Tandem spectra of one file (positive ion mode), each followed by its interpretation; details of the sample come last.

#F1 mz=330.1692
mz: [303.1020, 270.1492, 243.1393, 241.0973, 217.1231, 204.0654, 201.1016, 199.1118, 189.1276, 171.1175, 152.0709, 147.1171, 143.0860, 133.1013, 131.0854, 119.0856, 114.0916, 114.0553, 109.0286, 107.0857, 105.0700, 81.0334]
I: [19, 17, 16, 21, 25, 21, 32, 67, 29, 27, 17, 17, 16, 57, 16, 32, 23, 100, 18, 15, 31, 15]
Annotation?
Ion C19H24NO4+, likely [M+H]+ of C19H23NO4; structure open. Confidence 0.81. Retention 10.7 min.
Assigned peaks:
81.0334 C5H5O+
105.0700 C8H9+
107.0857 C8H11+
109.0286 C6H5O2+
114.0553 C5H8NO2+
114.0916 C6H12NO+
119.0856 C9H11+
131.0854 C10H11+
133.1013 C10H13+
143.0860 C11H11+
147.1171 C11H15+
152.0709 C8H10NO2+
171.1175 C13H15+
189.1276 C13H17O+
199.1118 C14H15O+
204.0654 C11H10NO3+
217.1231 C14H17O2+
243.1393 C16H19O2+
270.1492 C17H20NO2+

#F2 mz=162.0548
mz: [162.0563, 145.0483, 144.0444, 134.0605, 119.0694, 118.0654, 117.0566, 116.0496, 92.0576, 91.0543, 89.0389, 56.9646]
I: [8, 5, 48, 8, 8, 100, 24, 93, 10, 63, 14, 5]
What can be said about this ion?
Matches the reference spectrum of Indole-3-carboxylic acid. Formula C9H7NO2, ion [M+H]+, structure O=C(O)c1c[nH]c2ccccc12. (Indoles and derivatives). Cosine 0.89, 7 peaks. Retention 10.9 min.
Assigned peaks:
89.0389 C7H5+
91.0543 C7H7+
116.0496 C8H6N+
117.0566 C8H7N+•
118.0654 C8H8N+
144.0444 C9H6NO+
162.0563 C9H8NO2+ (precursor)

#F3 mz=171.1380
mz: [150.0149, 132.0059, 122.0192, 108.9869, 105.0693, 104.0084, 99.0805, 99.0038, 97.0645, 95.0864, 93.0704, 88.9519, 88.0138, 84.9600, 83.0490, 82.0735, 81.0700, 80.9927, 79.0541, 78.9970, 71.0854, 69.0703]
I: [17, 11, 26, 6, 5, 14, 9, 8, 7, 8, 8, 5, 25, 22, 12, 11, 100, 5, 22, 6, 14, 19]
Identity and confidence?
Ion C10H19O2+, likely [M+H]+ of C10H18O2; structure open. Confidence 0.94. Retention 11.0 min.
Assigned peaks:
69.0703 C5H9+
71.0854 C5H11+
79.0541 C6H7+
81.0700 C6H9+
83.0490 C5H7O+
93.0704 C7H9+
95.0864 C7H11+
97.0645 C6H9O+
99.0805 C6H11O+
105.0693 C8H9+

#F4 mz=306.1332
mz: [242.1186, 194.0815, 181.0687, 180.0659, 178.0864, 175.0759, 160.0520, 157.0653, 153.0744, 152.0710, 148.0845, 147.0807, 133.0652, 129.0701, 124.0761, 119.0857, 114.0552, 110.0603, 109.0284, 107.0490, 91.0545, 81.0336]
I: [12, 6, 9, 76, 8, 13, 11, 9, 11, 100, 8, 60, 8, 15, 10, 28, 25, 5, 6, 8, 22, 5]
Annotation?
Ion C16H20NO5+, likely [M+H]+ of C16H19NO5; structure open. Confidence 0.91. Retention 11.1 min.
Assigned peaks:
81.0336 C5H5O+
91.0545 C7H7+
107.0490 C7H7O+
109.0284 C6H5O2+
110.0603 C6H8NO+
114.0552 C5H8NO2+
119.0857 C9H11+
124.0761 C7H10NO+
129.0701 C10H9+
133.0652 C9H9O+
147.0807 C10H11O+
152.0710 C8H10NO2+
157.0653 C11H9O+
160.0520 C10H8O2+•
175.0759 C11H11O2+
178.0864 C10H12NO2+
180.0659 C9H10NO3+
194.0815 C10H12NO3+
242.1186 C15H16NO2+

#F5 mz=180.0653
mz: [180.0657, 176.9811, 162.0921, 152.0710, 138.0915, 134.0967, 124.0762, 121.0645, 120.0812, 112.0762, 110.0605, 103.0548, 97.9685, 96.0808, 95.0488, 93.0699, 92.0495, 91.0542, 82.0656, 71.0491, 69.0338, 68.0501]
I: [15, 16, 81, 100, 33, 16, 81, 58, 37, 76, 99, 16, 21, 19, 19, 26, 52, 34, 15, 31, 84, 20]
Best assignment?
Best ion formula, uncertain: C9H10NO3+. Confidence 0.76. Retention 11.1 min.
Assigned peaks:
68.0501 C4H6N+
69.0338 C4H5O+
71.0491 C4H7O+
82.0656 C5H8N+
91.0542 C7H7+
92.0495 C6H6N+
93.0699 C7H9+
95.0488 C6H7O+
96.0808 C6H10N+
103.0548 C8H7+
110.0605 C6H8NO+
121.0645 C8H9O+
124.0762 C7H10NO+
152.0710 C8H10NO2+
180.0657 C9H10NO3+ (precursor)

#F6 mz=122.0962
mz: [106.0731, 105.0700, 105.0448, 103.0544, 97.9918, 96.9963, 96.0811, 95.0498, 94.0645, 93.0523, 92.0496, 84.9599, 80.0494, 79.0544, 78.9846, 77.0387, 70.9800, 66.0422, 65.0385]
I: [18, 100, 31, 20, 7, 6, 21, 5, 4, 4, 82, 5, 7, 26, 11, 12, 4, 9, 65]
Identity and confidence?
Ion C8H12N+, likely [M+H]+ of C8H11N; structure open. Confidence 0.94. Retention 11.2 min.
Assigned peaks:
65.0385 C5H5+
77.0387 C6H5+
79.0544 C6H7+
80.0494 C5H6N+
92.0496 C6H6N+
94.0645 C6H8N+
96.0811 C6H10N+
105.0700 C8H9+

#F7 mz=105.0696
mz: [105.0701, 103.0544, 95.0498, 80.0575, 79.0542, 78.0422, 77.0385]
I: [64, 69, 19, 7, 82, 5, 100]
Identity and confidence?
Ion formula C8H9+; adduct and structure open. Confidence 1.00. Retention 11.3 min.
Assigned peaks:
77.0385 C6H5+
79.0542 C6H7+
105.0701 C8H9+ (precursor)

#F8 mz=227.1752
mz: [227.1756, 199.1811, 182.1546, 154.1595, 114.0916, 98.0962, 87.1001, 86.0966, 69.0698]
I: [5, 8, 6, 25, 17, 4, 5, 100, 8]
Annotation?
Ion formula C12H23N2O2+; adduct and structure open. Class: Carboxylic acids and derivatives. Confidence 1.00. Retention 11.4 min.
Assigned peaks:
69.0698 C5H9+
86.0966 C5H12N+
98.0962 C6H12N+
114.0916 C6H12NO+
154.1595 C10H20N+
182.1546 C11H20NO+
199.1811 C11H23N2O+
227.1756 C12H23N2O2+ (precursor)

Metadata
Organism or sample type: Streptomyces
MS platform: maXis
Preparation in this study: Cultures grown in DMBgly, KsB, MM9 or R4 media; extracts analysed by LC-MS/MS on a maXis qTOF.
Medium: R4
Strain: DH12
Study: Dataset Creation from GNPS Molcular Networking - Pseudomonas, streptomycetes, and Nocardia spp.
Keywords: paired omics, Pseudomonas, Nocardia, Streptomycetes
